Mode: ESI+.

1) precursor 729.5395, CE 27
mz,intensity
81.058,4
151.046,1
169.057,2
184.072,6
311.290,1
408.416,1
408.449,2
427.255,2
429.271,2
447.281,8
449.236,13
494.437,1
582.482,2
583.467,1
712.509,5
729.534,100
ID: Not annotated. tR 528 s.

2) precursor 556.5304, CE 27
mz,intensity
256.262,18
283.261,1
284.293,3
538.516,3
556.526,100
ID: Composition C34H70NO4+; not identified further. tR 538 s.
Peak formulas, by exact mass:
m/z 556.526 C34H70NO4+ (precursor)
m/z 538.516 C34H68NO3+ (loss of H2O)
m/z 284.293 C18H38NO+
m/z 283.261 C18H35O2+
m/z 256.262 C16H34NO+

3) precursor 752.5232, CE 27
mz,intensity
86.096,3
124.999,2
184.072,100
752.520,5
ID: [M+H]+ of PC 34:5, C42H74NO8P. tR 541 s.
Peak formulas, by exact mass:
m/z 752.520 C42H75NO8P+ (precursor)
m/z 184.072 C5H15NO4P+

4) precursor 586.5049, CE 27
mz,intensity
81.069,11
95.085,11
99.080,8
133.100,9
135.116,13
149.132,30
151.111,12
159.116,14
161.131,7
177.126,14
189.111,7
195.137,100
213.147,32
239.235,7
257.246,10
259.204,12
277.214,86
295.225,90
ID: C34H68NO6+; most likely C34H64O6 as [M+NH4]+. No structure assigned. Class: Fatty Acyls. tR 544 s.
Peak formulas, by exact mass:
m/z 295.225 C18H31O3+
m/z 277.214 C18H29O2+
m/z 259.204 C18H27O+
m/z 257.246 C16H33O2+
m/z 239.235 C16H31O+
m/z 213.147 C12H21O3+
m/z 195.137 C12H19O2+
m/z 189.111 C9H17O4+
m/z 177.126 C12H17O+
m/z 161.131 C12H17+
m/z 159.116 C12H15+
m/z 151.111 C10H15O+
m/z 149.132 C11H17+
m/z 135.116 C10H15+
m/z 133.100 C10H13+
m/z 99.080 C6H11O+
m/z 95.085 C7H11+
m/z 81.069 C6H9+

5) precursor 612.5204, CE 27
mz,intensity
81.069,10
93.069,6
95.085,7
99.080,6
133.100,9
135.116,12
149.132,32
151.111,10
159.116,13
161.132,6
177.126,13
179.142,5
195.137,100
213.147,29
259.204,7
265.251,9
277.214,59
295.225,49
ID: Best ion formula, uncertain: C36H70NO6+. tR 547 s.
Peak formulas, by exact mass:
m/z 295.225 C18H31O3+
m/z 277.214 C18H29O2+
m/z 265.251 C18H33O+
m/z 259.204 C18H27O+
m/z 213.147 C12H21O3+
m/z 195.137 C12H19O2+
m/z 179.142 C12H19O+
m/z 177.126 C12H17O+
m/z 161.132 C12H17+
m/z 159.116 C12H15+
m/z 151.111 C10H15O+
m/z 149.132 C11H17+
m/z 135.116 C10H15+
m/z 133.100 C10H13+
m/z 99.080 C6H11O+
m/z 95.085 C7H11+
m/z 93.069 C7H9+
m/z 81.069 C6H9+

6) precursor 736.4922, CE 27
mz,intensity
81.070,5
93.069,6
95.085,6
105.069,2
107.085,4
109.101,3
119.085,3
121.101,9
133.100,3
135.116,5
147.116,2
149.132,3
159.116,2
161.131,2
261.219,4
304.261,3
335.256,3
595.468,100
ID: Fragments are those of a phosphatidylethanolamine. Mass fits PE 36:6, C41H70NO8P, as [M+H]+. Sum composition; the individual chains are not resolved. tR 551 s.
Peak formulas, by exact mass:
m/z 595.468 C39H63O4+
m/z 261.219 C18H29O+
m/z 135.116 C10H15+
m/z 121.101 C9H13+
m/z 107.085 C8H11+
m/z 95.085 C7H11+
m/z 93.069 C7H9+
m/z 81.070 C6H9+

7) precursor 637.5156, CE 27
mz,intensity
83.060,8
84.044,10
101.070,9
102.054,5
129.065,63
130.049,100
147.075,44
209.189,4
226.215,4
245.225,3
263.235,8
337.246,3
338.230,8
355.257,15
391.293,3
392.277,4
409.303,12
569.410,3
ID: C37H69N2O6+; most likely C37H68N2O6 as [M+H]+. No structure assigned. tR 553 s.
Chance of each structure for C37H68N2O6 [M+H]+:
CCCCCCCCC=CCCCCCCCC(=O)OC(CCCCCC)CCCCCCC(=O)NC(CCC(N)=O)C(=O)O (in silico): 0.05
CCCCCCCCC=CCCCCCCCC(=O)OC(CCCCCCCCCCC)CC(=O)NC(CCC(N)=O)C(=O)O (in silico): 0.04
CCCCCCC=CCCCCCCCC(=O)OC(CCCCCC)CCCCCCCCC(=O)NC(CCC(N)=O)C(=O)O (in silico): 0.03
CCCCC=CCCCCCCCC(=O)OC(CCCCCCCCC)CCCCCCCC(=O)NC(CCC(N)=O)C(=O)O (in silico): 0.03
something else: 0.85
Peak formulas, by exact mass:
m/z 409.303 C23H41N2O4+
m/z 355.257 C19H35N2O4+
m/z 338.230 C19H32NO4+
m/z 263.235 C18H31O+
m/z 226.215 C14H28NO+
m/z 209.189 C14H25O+
m/z 147.075 C5H11N2O3+
m/z 130.049 C5H8NO3+
m/z 129.065 C5H9N2O2+
m/z 102.054 C4H8NO2+
m/z 101.070 C4H9N2O+
m/z 84.044 C4H6NO+
m/z 83.060 C4H7N2+

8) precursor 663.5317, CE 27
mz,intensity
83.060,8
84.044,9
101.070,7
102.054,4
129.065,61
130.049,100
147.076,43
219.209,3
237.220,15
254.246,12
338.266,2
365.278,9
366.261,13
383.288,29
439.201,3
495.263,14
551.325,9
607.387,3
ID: C39H71N2O6+; most likely C39H70N2O6 as [M+H]+. No structure assigned. tR 553 s.
Chance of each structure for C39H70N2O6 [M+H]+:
CCCCCC=CCC=CCCCCCCCC(=O)OC(CCCCCCCC)CCCCCCC(=O)NC(CCC(N)=O)C(=O)O (in silico): 0.21
something else: 0.79
Peak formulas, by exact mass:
m/z 383.288 C21H39N2O4+
m/z 366.261 C21H36NO4+
m/z 365.278 C21H37N2O3+
m/z 254.246 C16H32NO+
m/z 237.220 C16H29O+
m/z 147.076 C5H11N2O3+
m/z 130.049 C5H8NO3+
m/z 129.065 C5H9N2O2+
m/z 102.054 C4H8NO2+
m/z 101.070 C4H9N2O+
m/z 84.044 C4H6NO+
m/z 83.060 C4H7N2+

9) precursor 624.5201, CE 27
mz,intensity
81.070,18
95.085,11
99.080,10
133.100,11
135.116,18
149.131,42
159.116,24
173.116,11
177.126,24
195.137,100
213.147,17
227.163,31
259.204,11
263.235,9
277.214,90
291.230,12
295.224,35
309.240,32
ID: C37H70NO6+; most likely C37H66O6 as [M+NH4]+. No structure assigned. tR 556 s.
Peak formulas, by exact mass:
m/z 309.240 C19H33O3+
m/z 295.224 C18H31O3+
m/z 291.230 C19H31O2+
m/z 277.214 C18H29O2+
m/z 263.235 C18H31O+
m/z 259.204 C18H27O+
m/z 227.163 C13H23O3+
m/z 213.147 C12H21O3+
m/z 195.137 C12H19O2+
m/z 177.126 C12H17O+
m/z 173.116 C9H17O3+
m/z 159.116 C12H15+
m/z 149.131 C11H17+
m/z 135.116 C10H15+
m/z 133.100 C10H13+
m/z 99.080 C6H11O+
m/z 95.085 C7H11+
m/z 81.070 C6H9+

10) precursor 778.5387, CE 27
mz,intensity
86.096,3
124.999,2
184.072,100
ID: C44H77NO8P+; most likely C44H76NO8P as [M+H]+. No structure assigned. tR 559 s.
Peak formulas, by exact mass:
m/z 184.072 C5H15NO4P+

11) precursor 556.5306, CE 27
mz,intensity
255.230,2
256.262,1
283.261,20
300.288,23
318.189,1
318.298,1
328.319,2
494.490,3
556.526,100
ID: Best ion formula, uncertain: C34H70NO4+. Class: Fatty Acyls. tR 562 s.
Peak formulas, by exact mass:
m/z 556.526 C34H70NO4+ (precursor)
m/z 494.490 C32H64NO2+ (loss of C2H6O2)
m/z 328.319 C20H42NO2+
m/z 318.298 C18H40NO3+
m/z 300.288 C18H38NO2+
m/z 283.261 C18H35O2+
m/z 256.262 C16H34NO+
m/z 255.230 C16H31O2+

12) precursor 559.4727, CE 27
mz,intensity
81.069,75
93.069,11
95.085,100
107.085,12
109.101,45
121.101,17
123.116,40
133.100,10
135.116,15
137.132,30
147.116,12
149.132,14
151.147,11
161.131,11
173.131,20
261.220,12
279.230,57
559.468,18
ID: Composition C36H63O4+; not identified further. tR 562 s.
Peak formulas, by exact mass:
m/z 559.468 C36H63O4+ (precursor)
m/z 279.230 C18H31O2+
m/z 261.220 C18H29O+
m/z 173.131 C13H17+
m/z 161.131 C12H17+
m/z 151.147 C11H19+
m/z 149.132 C11H17+
m/z 147.116 C11H15+
m/z 137.132 C10H17+
m/z 135.116 C10H15+
m/z 133.100 C10H13+
m/z 123.116 C9H15+
m/z 121.101 C9H13+
m/z 109.101 C8H13+
m/z 107.085 C8H11+
m/z 95.085 C7H11+
m/z 93.069 C7H9+
m/z 81.069 C6H9+

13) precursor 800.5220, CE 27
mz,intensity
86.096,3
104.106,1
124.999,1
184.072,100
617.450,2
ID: C46H75NO8P+; most likely C46H74NO8P as [M+H]+. No structure assigned. tR 565 s.
Peak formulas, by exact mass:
m/z 184.072 C5H15NO4P+

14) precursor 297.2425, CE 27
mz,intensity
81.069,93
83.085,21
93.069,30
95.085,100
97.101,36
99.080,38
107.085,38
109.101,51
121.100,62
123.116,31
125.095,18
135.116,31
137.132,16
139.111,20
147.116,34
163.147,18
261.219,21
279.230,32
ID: Composition C18H33O3+; not identified further. tR 570 s.
Peak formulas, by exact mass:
m/z 279.230 C18H31O2+ (loss of H2O)
m/z 261.219 C18H29O+ (loss of 2 H2O)
m/z 163.147 C12H19+
m/z 147.116 C11H15+
m/z 139.111 C9H15O+
m/z 137.132 C10H17+
m/z 135.116 C10H15+
m/z 125.095 C8H13O+
m/z 123.116 C9H15+
m/z 121.100 C9H13+
m/z 109.101 C8H13+
m/z 107.085 C8H11+
m/z 99.080 C6H11O+
m/z 97.101 C7H13+
m/z 95.085 C7H11+
m/z 93.069 C7H9+
m/z 83.085 C6H11+
m/z 81.069 C6H9+

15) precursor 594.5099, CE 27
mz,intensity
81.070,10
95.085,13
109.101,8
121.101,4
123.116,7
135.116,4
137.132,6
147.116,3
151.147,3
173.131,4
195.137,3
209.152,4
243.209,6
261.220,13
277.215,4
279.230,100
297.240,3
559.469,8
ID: C36H68NO5+; most likely C36H64O5 as [M+NH4]+. No structure assigned. tR 570 s.
Peak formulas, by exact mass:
m/z 559.469 C36H63O4+ (loss of H2O + NH3)
m/z 279.230 C18H31O2+
m/z 277.215 C18H29O2+
m/z 261.220 C18H29O+
m/z 243.209 C18H27+
m/z 209.152 C13H21O2+
m/z 137.132 C10H17+
m/z 123.116 C9H15+
m/z 121.101 C9H13+
m/z 109.101 C8H13+
m/z 95.085 C7H11+
m/z 81.070 C6H9+

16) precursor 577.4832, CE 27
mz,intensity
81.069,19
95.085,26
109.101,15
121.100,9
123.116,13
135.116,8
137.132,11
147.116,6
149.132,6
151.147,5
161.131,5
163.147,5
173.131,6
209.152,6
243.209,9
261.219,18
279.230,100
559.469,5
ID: Best ion formula, uncertain: C36H65O5+. tR 571 s.
Peak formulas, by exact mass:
m/z 559.469 C36H63O4+ (loss of H2O)
m/z 279.230 C18H31O2+
m/z 261.219 C18H29O+
m/z 243.209 C18H27+
m/z 209.152 C13H21O2+
m/z 173.131 C13H17+
m/z 163.147 C12H19+
m/z 161.131 C12H17+
m/z 151.147 C11H19+
m/z 149.132 C11H17+
m/z 147.116 C11H15+
m/z 137.132 C10H17+
m/z 135.116 C10H15+
m/z 123.116 C9H15+
m/z 121.100 C9H13+
m/z 109.101 C8H13+
m/z 95.085 C7H11+
m/z 81.069 C6H9+

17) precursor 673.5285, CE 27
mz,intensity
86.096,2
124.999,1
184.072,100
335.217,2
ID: C37H74N2O6P+; most likely C37H73N2O6P as [M+H]+. No structure assigned. tR 572 s.
Peak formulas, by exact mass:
m/z 184.072 C5H15NO4P+

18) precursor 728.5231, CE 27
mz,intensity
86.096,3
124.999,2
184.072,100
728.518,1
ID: [M+H]+ of PC 32:3, C40H74NO8P. tR 573 s.
Peak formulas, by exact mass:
m/z 728.518 C40H75NO8P+ (precursor)
m/z 184.072 C5H15NO4P+

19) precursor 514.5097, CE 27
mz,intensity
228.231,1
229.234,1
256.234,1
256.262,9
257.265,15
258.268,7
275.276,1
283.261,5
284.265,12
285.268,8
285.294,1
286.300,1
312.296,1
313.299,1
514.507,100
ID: Unknown. tR 585 s.

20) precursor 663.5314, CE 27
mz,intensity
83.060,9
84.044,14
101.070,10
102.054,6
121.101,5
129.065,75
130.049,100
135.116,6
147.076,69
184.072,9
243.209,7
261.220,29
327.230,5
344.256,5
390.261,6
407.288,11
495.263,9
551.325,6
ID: C39H71N2O6+; most likely C39H70N2O6 as [M+H]+. No structure assigned. tR 587 s.
Chance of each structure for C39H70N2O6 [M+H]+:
CCCCCC=CCC=CC(CCCCCCC(=O)NC(CCC(N)=O)C(=O)O)OC(=O)CCCCCCCCCCCCCCC (in silico): 0.19
something else: 0.81
Peak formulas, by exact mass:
m/z 407.288 C23H39N2O4+
m/z 390.261 C23H36NO4+
m/z 344.256 C22H34NO2+
m/z 327.230 C22H31O2+
m/z 261.220 C18H29O+
m/z 243.209 C18H27+
m/z 147.076 C5H11N2O3+
m/z 135.116 C10H15+
m/z 130.049 C5H8NO3+
m/z 129.065 C5H9N2O2+
m/z 121.101 C9H13+
m/z 102.054 C4H8NO2+
m/z 101.070 C4H9N2O+
m/z 84.044 C4H6NO+
m/z 83.060 C4H7N2+

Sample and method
Organism or sample type: Helicoverpa armigera
Instrument: Thermo Fusion Tribrid Orbitrap
Treatment: artificial diet (control)
Material: whole larvae
Method: positive mode
Medium: artificial diet
Time: mid response (12-24 h)
This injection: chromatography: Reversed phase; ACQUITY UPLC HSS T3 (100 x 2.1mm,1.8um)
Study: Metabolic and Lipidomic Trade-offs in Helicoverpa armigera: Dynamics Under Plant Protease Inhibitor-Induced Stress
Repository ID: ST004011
